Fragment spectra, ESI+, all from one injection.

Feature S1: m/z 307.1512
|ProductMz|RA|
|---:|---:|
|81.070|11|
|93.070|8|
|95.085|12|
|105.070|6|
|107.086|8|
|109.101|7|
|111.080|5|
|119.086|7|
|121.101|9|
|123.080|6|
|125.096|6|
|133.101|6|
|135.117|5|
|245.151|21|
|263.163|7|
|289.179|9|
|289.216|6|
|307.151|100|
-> Ion C15H24NaO5+, likely [M+Na]+ of C15H24O5; structure open. It comes off at 4.2 min.
Peaks: 81.070 C6H9+; 93.070 C7H9+; 95.085 C7H11+; 105.070 C8H9+; 107.086 C8H11+; 109.101 C8H13+; 111.080 C7H11O+; 119.086 C9H11+; 123.080 C8H11O+; 125.096 C8H13O+; 245.151 C14H22NaO2+ loss of CH2O3; 263.163 C14H24NaO3+ loss of CO2; 307.151 C15H24NaO5+ (precursor)

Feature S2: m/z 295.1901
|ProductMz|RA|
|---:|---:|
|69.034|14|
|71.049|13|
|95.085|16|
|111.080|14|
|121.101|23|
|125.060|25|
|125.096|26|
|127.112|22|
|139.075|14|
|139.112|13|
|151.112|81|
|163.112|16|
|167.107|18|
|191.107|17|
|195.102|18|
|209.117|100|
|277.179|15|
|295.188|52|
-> No annotation. It comes off at 4.0 min.

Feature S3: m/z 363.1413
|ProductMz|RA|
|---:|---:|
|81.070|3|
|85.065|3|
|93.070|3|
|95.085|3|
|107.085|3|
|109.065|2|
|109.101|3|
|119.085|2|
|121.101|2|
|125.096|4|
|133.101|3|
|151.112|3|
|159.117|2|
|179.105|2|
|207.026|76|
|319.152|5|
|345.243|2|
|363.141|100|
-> Ion C17H24NaO7+, likely [M+Na]+ of C17H24O7; structure open. It comes off at 4.0 min.
Peaks: 93.070 C7H9+; 95.085 C7H11+; 125.096 C8H13O+; 207.026 C8H8NaO5+; 319.152 C16H24NaO5+ loss of CO2; 363.141 C17H24NaO7+ (precursor)

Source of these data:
Source given for the study: environmental samples
Acquired on: Q Exactive
Study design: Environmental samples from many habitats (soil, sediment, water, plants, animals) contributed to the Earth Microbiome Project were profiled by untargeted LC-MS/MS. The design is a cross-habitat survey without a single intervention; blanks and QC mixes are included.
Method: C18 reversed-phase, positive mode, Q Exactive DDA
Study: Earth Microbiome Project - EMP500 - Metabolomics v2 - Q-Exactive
